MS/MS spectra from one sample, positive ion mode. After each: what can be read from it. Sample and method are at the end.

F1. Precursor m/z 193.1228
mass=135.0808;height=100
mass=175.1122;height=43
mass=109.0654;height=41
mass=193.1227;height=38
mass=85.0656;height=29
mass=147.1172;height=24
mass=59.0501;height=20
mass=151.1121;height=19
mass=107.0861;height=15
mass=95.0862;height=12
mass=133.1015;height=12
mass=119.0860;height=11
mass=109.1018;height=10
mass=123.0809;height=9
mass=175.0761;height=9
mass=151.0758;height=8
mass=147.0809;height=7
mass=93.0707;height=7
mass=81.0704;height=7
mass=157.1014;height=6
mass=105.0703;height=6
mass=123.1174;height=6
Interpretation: Peaks explained: 175.1122 C12H15O+, 135.0808 C9H11O+, 109.0654 C7H9O+, 85.0656 C5H9O+. The ion is C12H17O2+. RT 11.6 min.

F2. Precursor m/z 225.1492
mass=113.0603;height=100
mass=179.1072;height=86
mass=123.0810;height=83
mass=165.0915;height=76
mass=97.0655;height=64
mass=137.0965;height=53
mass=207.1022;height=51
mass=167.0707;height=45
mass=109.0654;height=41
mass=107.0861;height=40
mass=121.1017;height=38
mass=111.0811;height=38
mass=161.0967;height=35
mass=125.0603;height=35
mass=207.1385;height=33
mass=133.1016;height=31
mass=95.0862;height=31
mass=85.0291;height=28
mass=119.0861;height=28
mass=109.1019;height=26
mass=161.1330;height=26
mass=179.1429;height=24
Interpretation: Fragments: 179.1072 C11H15O2+, 165.0915 C10H13O2+, 113.0603 C6H9O2+, 97.0655 C6H9O+. Likely formula C13H20O3 ([M+H]+, ion C13H21O3+). RT 11.6 min.

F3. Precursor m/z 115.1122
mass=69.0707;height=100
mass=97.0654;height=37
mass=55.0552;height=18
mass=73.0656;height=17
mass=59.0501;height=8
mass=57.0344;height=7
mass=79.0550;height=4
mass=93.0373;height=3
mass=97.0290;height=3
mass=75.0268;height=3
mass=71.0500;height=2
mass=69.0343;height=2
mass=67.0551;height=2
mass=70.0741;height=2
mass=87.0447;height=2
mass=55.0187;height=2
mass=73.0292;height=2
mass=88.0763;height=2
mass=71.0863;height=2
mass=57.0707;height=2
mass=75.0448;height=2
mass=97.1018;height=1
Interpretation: Peaks explained: 73.0656 C4H9O+, 69.0707 C5H9+, 59.0501 C3H7O+, 55.0552 C4H7+. Likely formula C7H14O ([M+H]+, ion C7H15O+). Class: Organooxygen compounds. RT 11.7 min.

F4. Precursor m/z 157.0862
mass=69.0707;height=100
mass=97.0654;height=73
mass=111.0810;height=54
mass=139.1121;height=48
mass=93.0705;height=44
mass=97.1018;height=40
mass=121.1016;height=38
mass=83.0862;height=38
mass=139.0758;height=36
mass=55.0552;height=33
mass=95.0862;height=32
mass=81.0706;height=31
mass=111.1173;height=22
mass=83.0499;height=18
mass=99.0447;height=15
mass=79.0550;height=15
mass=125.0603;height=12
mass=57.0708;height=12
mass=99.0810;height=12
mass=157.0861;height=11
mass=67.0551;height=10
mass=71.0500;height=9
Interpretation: Fragment formulas: 111.0810 C7H11O+, 97.0654 C6H9O+, 69.0707 C5H9+. The ion is C8H13O3+. RT 11.7 min.

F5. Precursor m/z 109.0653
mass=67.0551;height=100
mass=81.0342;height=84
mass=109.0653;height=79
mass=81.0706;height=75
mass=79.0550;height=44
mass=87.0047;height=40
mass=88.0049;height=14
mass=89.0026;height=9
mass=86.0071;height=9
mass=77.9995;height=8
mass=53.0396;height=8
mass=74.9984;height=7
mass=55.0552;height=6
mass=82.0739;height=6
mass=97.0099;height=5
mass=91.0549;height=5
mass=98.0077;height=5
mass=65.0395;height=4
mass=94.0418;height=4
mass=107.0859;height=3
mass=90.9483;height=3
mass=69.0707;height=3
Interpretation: Fragments: 81.0342 C5H5O+, 67.0551 C5H7+. The ion is C7H9O+. May be an in-source fragment of F2. RT 11.7 min.

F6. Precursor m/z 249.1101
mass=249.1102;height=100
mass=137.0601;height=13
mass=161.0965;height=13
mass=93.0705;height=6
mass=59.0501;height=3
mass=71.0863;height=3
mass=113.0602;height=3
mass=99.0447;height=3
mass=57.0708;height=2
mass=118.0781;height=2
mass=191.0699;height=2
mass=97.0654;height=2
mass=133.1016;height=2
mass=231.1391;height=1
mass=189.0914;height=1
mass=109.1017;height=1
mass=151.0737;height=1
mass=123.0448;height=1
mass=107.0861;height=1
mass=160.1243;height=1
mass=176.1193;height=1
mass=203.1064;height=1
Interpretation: Fragments: 161.0965 C11H13O+, 137.0601 C8H9O2+. Likely formula C12H18O4 ([M+Na]+, ion C12H18NaO4+). RT 11.6 min.

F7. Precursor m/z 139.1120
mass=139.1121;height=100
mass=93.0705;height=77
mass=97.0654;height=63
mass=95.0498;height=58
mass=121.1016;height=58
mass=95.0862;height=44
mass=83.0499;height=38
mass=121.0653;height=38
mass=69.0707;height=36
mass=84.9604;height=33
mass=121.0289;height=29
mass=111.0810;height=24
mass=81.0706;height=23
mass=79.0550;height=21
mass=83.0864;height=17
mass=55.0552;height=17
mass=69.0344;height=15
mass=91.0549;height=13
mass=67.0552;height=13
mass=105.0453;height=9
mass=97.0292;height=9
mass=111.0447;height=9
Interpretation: Fragment formulas: 97.0654 C6H9O+, 93.0705 C7H9+. The ion is C9H15O+. RT 11.6 min.

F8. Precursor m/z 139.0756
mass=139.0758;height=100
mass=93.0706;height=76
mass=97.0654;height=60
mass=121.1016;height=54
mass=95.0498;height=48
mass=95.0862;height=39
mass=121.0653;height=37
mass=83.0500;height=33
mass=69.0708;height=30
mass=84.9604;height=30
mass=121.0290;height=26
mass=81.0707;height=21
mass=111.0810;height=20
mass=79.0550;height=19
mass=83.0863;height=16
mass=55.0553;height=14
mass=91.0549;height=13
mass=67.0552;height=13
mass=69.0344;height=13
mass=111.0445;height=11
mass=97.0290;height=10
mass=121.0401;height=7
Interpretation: Peaks explained: 121.0653 C8H9O+, 97.0654 C6H9O+, 95.0862 C7H11+, 95.0498 C6H7O+, 93.0706 C7H9+, 83.0500 C5H7O+. Likely formula C8H10O2 ([M+H]+, ion C8H11O2+). RT 11.6 min.

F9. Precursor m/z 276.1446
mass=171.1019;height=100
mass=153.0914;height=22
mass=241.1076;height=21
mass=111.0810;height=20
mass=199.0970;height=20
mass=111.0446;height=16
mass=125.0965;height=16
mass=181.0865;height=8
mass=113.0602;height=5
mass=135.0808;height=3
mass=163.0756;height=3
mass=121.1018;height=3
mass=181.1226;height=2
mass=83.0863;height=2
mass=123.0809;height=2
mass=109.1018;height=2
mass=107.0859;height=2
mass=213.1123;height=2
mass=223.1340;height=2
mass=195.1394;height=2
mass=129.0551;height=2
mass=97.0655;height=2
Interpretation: Fragments: 241.1076 C12H17O5+, 199.0970 C10H15O4+, 171.1019 C9H15O3+, 153.0914 C9H13O2+, 111.0810 C7H11O+, 111.0446 C6H7O2+. Likely formula C12H18O6 ([M+NH4]+, ion C12H22NO6+). RT 11.5 min.

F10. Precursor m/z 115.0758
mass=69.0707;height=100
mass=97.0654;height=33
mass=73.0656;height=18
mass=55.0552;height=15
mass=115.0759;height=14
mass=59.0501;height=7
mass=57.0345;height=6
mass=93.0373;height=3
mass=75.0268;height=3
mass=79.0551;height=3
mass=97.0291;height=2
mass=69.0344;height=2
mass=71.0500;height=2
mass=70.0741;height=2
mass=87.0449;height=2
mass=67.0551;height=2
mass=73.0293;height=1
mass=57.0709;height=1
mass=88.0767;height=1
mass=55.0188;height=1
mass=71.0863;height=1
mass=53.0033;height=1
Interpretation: Fragments: 97.0654 C6H9O+, 73.0656 C4H9O+, 69.0707 C5H9+, 55.0552 C4H7+. The ion is C6H11O2+. Class: Lactones. RT 11.6 min.

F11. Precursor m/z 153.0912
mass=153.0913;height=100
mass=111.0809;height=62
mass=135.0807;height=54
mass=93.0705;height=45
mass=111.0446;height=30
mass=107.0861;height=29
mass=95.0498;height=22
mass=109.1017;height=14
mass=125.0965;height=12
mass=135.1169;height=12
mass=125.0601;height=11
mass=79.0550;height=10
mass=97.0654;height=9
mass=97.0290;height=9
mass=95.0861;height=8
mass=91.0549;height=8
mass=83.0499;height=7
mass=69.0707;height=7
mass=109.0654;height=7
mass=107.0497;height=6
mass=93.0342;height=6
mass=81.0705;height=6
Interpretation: Main product ions: 135.0807 C9H11O+, 111.0809 C7H11O+. The ion is C9H13O2+. RT 11.6 min.

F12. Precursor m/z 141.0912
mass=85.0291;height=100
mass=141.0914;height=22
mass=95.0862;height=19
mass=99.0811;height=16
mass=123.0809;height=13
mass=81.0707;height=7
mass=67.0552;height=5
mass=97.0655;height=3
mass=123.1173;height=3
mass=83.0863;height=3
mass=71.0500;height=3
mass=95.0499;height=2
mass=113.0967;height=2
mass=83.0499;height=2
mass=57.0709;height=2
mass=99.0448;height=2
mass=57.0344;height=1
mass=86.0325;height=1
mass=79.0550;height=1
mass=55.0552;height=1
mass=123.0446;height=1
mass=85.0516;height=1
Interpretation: Peaks explained: 99.0811 C6H11O+, 95.0862 C7H11+, 85.0291 C4H5O2+. The ion is C8H13O2+. RT 11.6 min.

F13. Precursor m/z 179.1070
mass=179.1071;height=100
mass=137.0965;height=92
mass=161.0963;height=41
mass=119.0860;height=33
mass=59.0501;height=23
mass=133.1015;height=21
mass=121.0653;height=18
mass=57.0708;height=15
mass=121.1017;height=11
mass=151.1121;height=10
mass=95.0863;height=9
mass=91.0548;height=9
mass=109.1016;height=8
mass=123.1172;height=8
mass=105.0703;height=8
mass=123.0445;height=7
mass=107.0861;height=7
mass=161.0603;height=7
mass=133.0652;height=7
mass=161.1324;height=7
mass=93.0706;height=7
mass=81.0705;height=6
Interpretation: Peaks explained: 161.0963 C11H13O+, 137.0965 C9H13O+, 119.0860 C9H11+, 59.0501 C3H7O+. The ion is C11H15O2+. RT 11.6 min.

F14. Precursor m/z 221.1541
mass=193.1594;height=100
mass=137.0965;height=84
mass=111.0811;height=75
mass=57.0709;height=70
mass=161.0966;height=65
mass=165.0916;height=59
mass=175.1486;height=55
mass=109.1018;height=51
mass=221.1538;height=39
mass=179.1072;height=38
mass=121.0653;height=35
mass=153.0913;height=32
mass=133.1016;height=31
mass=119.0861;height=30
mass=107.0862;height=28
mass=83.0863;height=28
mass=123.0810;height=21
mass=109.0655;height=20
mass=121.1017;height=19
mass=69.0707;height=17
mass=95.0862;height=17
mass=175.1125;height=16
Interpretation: Peaks explained: 193.1594 C13H21O+, 165.0916 C10H13O2+, 161.0966 C11H13O+, 137.0965 C9H13O+, 111.0811 C7H11O+, 57.0709 C4H9+. The ion is C14H21O2+. RT 11.6 min.

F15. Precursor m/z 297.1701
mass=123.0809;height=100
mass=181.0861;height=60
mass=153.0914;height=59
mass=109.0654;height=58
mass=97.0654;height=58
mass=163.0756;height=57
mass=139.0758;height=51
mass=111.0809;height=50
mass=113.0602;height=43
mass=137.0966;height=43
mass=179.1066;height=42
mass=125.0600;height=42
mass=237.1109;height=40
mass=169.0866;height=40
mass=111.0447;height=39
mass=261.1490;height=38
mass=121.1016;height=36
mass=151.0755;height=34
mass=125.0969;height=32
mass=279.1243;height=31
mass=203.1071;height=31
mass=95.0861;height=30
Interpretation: Fragments: 181.0861 C10H13O3+, 163.0756 C10H11O2+, 153.0914 C9H13O2+, 139.0758 C8H11O2+, 109.0654 C7H9O+, 97.0654 C6H9O+. Likely formula C16H24O5 ([M+H]+, ion C16H25O5+). RT 11.6 min.

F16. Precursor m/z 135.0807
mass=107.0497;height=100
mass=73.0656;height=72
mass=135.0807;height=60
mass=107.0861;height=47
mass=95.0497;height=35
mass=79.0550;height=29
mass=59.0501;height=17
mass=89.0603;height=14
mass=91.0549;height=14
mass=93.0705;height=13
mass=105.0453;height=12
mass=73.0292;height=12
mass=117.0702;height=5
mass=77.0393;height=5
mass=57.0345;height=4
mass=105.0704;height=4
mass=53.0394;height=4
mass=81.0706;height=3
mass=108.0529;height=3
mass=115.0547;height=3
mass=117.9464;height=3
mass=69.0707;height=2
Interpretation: Fragment formulas: 107.0861 C8H11+, 107.0497 C7H7O+, 95.0497 C6H7O+. The ion is C9H11O+. RT 11.5 min.

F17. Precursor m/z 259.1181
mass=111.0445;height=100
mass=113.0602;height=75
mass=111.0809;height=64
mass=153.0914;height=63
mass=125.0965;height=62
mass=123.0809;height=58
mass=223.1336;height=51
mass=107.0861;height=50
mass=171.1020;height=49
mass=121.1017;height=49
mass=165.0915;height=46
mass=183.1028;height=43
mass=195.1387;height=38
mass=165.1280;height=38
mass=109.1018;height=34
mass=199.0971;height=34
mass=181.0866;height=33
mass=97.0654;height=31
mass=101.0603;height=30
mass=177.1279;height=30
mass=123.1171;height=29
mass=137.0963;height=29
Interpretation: Fragments: 113.0602 C6H9O2+, 111.0445 C6H7O2+. The ion is C12H19O6+. RT 11.6 min.

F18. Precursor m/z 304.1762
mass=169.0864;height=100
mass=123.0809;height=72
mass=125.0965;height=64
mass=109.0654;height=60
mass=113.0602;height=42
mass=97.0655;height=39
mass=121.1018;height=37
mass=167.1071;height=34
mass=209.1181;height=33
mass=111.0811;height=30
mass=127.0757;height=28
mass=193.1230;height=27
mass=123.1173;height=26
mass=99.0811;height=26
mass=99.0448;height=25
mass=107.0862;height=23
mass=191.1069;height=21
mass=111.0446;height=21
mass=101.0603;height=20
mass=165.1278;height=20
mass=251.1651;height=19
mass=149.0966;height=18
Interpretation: Assigned ions: 169.0864 C9H13O3+, 125.0965 C8H13O+, 121.1018 C9H13+, 113.0602 C6H9O2+, 109.0654 C7H9O+, 97.0655 C6H9O+. Likely formula C14H22O6 ([M+NH4]+, ion C14H26NO6+). RT 11.7 min.

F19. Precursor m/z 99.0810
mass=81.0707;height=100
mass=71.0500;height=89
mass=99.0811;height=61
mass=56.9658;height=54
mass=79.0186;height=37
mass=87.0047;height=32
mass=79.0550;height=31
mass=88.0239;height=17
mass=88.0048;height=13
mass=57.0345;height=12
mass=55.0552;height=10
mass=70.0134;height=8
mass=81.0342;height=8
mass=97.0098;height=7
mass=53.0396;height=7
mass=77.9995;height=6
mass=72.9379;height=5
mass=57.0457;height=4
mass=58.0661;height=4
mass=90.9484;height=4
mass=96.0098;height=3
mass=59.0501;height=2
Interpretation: Assigned ions: 81.0707 C6H9+, 71.0500 C4H7O+, 57.0345 C3H5O+, 55.0552 C4H7+. The ion is C6H11O+. RT 11.7 min.

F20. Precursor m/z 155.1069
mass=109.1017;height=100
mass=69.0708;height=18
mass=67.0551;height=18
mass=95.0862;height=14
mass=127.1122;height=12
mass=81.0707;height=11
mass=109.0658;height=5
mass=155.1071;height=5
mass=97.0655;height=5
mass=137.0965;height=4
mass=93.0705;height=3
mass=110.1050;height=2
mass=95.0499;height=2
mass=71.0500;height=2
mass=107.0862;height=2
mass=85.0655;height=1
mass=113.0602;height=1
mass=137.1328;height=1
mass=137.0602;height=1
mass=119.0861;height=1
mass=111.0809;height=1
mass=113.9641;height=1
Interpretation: Fragments: 127.1122 C8H15O+, 109.1017 C8H13+, 95.0862 C7H11+, 81.0707 C6H9+, 69.0708 C5H9+, 67.0551 C5H7+. Likely formula C9H14O2 ([M+H]+, ion C9H15O2+). RT 11.6 min.
Chance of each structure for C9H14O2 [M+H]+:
5-pent-1-enyloxolan-2-one, CCCC=CC1CCC(=O)O1 21%
other 79%

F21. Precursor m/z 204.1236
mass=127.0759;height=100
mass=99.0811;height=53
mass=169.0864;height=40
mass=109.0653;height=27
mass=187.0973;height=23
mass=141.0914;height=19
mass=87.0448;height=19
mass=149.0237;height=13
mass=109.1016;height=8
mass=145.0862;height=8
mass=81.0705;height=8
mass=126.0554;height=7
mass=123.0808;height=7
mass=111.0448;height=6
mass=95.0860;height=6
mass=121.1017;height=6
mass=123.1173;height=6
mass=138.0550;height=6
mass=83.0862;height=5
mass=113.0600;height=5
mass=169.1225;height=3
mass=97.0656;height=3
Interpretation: The ion is C9H18NO4+. RT 11.6 min.

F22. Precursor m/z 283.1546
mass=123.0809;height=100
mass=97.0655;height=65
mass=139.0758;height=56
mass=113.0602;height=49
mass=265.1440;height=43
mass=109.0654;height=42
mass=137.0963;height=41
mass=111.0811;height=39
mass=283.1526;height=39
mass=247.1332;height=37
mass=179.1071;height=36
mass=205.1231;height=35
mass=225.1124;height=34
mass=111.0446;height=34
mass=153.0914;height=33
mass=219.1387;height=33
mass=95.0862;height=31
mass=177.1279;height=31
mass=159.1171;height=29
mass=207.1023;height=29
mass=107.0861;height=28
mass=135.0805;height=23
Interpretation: Main product ions: 265.1440 C15H21O4+, 139.0758 C8H11O2+, 113.0602 C6H9O2+, 97.0655 C6H9O+. Likely formula C15H22O5 ([M+H]+, ion C15H23O5+). RT 11.6 min.

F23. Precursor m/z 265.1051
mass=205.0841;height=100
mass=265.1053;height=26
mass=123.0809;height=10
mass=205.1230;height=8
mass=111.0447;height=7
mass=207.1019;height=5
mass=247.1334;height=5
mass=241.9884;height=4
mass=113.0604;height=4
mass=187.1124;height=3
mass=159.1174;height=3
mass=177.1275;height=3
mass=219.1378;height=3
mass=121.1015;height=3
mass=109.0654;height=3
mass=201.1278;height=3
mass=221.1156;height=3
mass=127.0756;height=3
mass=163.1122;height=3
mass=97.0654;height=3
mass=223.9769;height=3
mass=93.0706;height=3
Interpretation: Assigned ions: 205.0841 C10H14NaO3+, 111.0447 C6H7O2+. Likely formula C12H18O5 ([M+Na]+, ion C12H18NaO5+). RT 11.6 min.

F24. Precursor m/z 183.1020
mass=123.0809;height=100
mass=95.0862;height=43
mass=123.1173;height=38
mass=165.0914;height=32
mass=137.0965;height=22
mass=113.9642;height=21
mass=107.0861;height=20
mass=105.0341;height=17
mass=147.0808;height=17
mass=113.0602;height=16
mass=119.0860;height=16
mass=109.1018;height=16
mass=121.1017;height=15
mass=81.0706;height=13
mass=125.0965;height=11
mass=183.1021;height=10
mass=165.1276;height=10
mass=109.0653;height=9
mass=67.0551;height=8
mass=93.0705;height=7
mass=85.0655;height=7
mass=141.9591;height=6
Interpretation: Fragments: 165.0914 C10H13O2+, 137.0965 C9H13O+, 107.0861 C8H11+, 95.0862 C7H11+. The ion is C10H15O3+. RT 11.6 min.

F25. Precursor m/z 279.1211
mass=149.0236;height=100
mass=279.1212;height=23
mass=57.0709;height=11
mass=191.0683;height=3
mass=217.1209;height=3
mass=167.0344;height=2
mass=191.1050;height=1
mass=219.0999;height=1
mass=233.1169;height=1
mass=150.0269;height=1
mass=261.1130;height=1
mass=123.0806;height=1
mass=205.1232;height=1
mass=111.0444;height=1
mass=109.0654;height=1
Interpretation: The ion is C13H20NaO5+. Another ion of the same compound would help confirm this. RT 11.6 min.

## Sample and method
Source given for the study: C57BL/6
MS platform: Q-Exactive
Study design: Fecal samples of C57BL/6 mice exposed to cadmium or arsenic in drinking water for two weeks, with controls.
Method: nanoLC Q-Exactive positive DDA
Title: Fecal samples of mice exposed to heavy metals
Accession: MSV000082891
